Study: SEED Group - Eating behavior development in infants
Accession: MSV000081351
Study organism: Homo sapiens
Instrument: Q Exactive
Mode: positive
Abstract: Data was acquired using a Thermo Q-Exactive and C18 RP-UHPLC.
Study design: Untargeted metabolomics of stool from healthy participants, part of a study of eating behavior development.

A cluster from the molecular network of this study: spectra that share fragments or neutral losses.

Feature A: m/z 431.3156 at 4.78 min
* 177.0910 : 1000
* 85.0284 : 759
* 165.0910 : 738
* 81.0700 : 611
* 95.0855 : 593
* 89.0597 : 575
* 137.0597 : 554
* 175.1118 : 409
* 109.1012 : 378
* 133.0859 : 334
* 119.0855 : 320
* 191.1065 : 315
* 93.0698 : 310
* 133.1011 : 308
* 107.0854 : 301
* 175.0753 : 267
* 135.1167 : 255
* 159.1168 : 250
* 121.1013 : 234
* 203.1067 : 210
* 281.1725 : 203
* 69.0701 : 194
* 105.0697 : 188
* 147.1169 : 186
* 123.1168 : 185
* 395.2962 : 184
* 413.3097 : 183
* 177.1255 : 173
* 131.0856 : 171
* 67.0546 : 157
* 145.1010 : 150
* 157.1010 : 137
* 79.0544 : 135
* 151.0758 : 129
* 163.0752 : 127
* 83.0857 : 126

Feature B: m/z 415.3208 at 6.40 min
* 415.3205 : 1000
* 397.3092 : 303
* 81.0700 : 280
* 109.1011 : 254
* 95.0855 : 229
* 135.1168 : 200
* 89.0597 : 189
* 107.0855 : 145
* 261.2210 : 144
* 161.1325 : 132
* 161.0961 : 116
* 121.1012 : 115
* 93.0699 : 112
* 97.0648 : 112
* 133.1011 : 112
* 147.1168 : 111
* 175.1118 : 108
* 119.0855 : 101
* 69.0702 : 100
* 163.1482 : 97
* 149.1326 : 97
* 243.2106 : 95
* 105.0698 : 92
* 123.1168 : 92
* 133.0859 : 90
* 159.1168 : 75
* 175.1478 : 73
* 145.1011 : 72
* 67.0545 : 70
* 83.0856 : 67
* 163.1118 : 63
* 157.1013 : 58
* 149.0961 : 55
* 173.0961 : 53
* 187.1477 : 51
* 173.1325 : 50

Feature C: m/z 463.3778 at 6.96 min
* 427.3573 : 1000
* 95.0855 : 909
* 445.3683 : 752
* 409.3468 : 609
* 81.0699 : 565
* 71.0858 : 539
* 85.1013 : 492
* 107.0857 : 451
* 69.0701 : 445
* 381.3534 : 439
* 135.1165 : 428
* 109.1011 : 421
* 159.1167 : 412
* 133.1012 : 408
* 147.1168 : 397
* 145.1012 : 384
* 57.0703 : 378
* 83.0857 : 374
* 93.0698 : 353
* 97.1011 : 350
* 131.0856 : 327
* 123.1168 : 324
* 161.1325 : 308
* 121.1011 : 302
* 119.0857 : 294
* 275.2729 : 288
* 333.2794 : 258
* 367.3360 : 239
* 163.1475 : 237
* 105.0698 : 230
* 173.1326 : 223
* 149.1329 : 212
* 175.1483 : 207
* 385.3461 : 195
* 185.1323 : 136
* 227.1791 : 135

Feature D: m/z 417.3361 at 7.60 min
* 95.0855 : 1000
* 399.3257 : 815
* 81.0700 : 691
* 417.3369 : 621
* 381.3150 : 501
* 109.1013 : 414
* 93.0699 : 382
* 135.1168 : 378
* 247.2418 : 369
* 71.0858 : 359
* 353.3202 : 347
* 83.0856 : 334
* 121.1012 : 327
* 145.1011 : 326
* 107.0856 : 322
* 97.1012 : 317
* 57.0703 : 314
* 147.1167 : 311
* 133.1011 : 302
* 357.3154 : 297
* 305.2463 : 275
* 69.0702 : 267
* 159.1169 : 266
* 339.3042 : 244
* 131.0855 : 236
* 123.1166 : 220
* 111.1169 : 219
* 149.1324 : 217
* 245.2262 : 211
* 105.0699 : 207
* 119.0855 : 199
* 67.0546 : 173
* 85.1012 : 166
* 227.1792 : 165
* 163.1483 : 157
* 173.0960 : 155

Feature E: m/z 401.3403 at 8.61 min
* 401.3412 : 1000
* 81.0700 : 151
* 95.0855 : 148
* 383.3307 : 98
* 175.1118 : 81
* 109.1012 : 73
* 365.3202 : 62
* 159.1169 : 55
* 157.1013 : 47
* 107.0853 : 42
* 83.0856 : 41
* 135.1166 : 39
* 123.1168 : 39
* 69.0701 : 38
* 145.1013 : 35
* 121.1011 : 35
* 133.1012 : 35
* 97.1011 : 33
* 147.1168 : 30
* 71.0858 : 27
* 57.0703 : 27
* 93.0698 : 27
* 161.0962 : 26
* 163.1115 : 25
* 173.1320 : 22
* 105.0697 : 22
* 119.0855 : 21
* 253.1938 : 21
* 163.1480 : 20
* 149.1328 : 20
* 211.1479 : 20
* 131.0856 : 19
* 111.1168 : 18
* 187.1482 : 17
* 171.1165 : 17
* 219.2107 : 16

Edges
B - E: 13.9805 (+O -H2)
D - E: 15.9958 (+O)
A - B: 15.9948 (+O)
C - D: 46.0417 (+C2H6O)

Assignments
E: Neutral losses: H2O (water) to 383.3307. [M+H]+ of 7-Oxocholesterol (C27H44O2); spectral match. CC(C)CCCC(C)C1CCC2C3C(=O)C=C4CC(O)CCC4(C)C3CCC12C The spectrum does not separate it from Calcidiol (C=C1CCC(O)CC1=CC=C1CCCC2(C)C1CCC2C(C)CCCC(C)(C)O).
B: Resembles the [M+H-H2O]+ spectrum of cholestan-6-oxo-3,5-diol (LMST01010126) (CC(C)CCCC(C)C1CCC2C3CC(=O)C4(O)CC(O)CCC4(C)C3CCC12C, m/z 401.3414); the precursor differs by +O -H2. Ion formula C27H43O3+. The scaffold is a hypothesis.
D: Main product ions: 399.3257 C27H43O2+, 381.3150 C27H41O+, 95.0855 C7H11+, 81.0700 C6H9+. Level 3: related to the [M+H-H2O]+ ion of cholestan-6-oxo-3,5-diol (LMST01010126), CC(C)CCCC(C)C1CCC2C3CC(=O)C4(O)CC(O)CCC4(C)C3CCC12C, with +O (+15.9949 Da). That gives C27H45O3+. Treat the relationship as a lead only.
A: The ion is C27H43O4+. Possibly formed in the source.
C: Ion C29H51O4+, likely [M+H]+ of C29H50O4; structure open.
